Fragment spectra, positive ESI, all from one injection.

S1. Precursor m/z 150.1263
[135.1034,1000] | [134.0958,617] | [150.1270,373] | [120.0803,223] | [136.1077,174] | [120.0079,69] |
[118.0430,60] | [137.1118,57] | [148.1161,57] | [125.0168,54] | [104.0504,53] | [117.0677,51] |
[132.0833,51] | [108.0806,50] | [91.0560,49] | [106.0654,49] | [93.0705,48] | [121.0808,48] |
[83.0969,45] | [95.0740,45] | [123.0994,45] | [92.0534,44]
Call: Composition C10H16N+; not identified further. Class: Pyridines and derivatives. Estimated probability 1.00. Elutes at 291 s.
Peak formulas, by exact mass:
150.1270 = C10H16N+ (precursor)
134.0958 = C9H12N+ (CH4 lost)
120.0803 = C8H10N+ (C2H6 lost)
108.0806 = C7H10N+ (C3H6 lost)
106.0654 = C7H8N+ (C3H8 lost)
93.0705 = C7H9+ (C3H7N lost)

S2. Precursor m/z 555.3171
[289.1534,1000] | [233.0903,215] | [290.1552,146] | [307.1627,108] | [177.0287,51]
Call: Composition C24H54NaO8P2+; not identified further. Class: Organic phosphoric acids and derivatives. Estimated probability 0.98. Elutes at 371 s.

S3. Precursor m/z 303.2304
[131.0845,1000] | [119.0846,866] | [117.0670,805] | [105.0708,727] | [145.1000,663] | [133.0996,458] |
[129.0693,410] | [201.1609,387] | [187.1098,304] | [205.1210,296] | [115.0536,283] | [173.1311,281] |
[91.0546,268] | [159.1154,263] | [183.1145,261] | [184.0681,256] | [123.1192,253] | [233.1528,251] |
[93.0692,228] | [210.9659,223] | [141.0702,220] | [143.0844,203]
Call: Composition C20H31O2+; not identified further. Estimated probability 1.00. Elutes at 380 s.
Peak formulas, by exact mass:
233.1528 = C15H21O2+ (C5H10 lost)
205.1210 = C13H17O2+ (C7H14 lost)
201.1609 = C15H21+ (C5H10O2 lost)
187.1098 = C13H15O+ (C7H16O lost)
173.1311 = C13H17+ (C7H14O2 lost)
159.1154 = C12H15+ (C8H16O2 lost)
145.1000 = C11H13+ (C9H18O2 lost)
143.0844 = C11H11+ (C9H20O2 lost)
141.0702 = C11H9+ (C9H22O2 lost)
133.0996 = C10H13+ (C10H18O2 lost)
131.0845 = C10H11+ (C10H20O2 lost)
129.0693 = C10H9+ (C10H22O2 lost)
119.0846 = C9H11+ (C11H20O2 lost)
115.0536 = C9H7+ (C11H24O2 lost)
105.0708 = C8H9+ (C12H22O2 lost)
93.0692 = C7H9+
91.0546 = C7H7+

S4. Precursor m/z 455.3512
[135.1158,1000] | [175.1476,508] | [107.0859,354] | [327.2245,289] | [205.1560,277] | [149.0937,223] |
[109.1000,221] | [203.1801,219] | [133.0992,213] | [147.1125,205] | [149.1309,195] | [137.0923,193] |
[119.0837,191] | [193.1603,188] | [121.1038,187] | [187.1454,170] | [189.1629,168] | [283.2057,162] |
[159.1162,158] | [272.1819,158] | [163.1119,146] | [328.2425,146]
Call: Composition C30H47O3+; not identified further. Estimated probability 0.96. Elutes at 423 s.
Peak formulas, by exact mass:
283.2057 = C20H27O+ (C10H20O2 lost)
205.1560 = C14H21O+
203.1801 = C15H23+
193.1603 = C13H21O+
189.1629 = C14H21+
187.1454 = C14H19+
175.1476 = C13H19+
163.1119 = C11H15O+
159.1162 = C12H15+
149.1309 = C11H17+
135.1158 = C10H15+
133.0992 = C10H13+
119.0837 = C9H11+
109.1000 = C8H13+
107.0859 = C8H11+

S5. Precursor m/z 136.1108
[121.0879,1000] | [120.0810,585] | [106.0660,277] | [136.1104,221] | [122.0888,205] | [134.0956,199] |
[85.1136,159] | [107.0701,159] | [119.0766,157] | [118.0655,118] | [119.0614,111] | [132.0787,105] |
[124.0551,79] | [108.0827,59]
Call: Composition C9H14N+; not identified further. Estimated probability 0.92. Elutes at 528 s.
Peak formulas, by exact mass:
136.1104 = C9H14N+ (precursor)
120.0810 = C8H10N+ (CH4 lost)
106.0660 = C7H8N+ (C2H6 lost)

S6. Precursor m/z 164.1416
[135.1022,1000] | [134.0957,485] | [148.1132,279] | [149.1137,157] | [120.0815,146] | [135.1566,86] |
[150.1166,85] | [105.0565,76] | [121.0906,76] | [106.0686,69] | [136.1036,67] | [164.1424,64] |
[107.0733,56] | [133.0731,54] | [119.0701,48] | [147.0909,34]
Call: Likely formula C11H17N ([M+H]+, ion C11H18N+). Class: Pyridines and derivatives. Estimated probability 0.95. Elutes at 609 s.
Peak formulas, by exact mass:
164.1424 = C11H18N+ (precursor)
148.1132 = C10H14N+ (CH4 lost)
134.0957 = C9H12N+ (C2H6 lost)
120.0815 = C8H10N+ (C3H8 lost)

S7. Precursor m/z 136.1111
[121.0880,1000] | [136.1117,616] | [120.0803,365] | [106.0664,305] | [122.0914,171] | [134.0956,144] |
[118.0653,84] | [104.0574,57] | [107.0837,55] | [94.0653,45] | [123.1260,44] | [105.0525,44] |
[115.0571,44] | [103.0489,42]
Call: Composition C9H14N+; not identified further. Estimated probability 0.92. Elutes at 630 s.
Peak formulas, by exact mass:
136.1117 = C9H14N+ (precursor)
120.0803 = C8H10N+ (CH4 lost)
107.0837 = C8H11+ (CH3N lost)
106.0664 = C7H8N+ (C2H6 lost)
94.0653 = C6H8N+ (C3H6 lost)

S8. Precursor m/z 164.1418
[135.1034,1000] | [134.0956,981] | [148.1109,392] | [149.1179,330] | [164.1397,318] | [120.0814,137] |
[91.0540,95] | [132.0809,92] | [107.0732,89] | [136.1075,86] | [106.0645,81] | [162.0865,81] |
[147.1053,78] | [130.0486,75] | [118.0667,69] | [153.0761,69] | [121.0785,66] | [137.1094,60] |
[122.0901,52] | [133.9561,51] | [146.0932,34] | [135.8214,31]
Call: Likely formula C11H17N ([M+H]+, ion C11H18N+). Class: Pyridines and derivatives. Estimated probability 0.96. Elutes at 638 s.
Peak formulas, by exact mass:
148.1109 = C10H14N+ (CH4 lost)
134.0956 = C9H12N+ (C2H6 lost)
120.0814 = C8H10N+ (C3H8 lost)
106.0645 = C7H8N+ (C4H10 lost)
91.0540 = C7H7+ (C4H11N lost)

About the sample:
Source given for the study: Scleractinia
Acquired on: maXis
Preparation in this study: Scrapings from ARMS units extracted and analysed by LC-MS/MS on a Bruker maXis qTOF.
This injection: material: ARMS unit scrapings; method: maXis qTOF LC-MS; setting: coral reef with pH gradient, Papua New Guinea
Dataset: Papua New Guinea pH gradient ARMS
Repository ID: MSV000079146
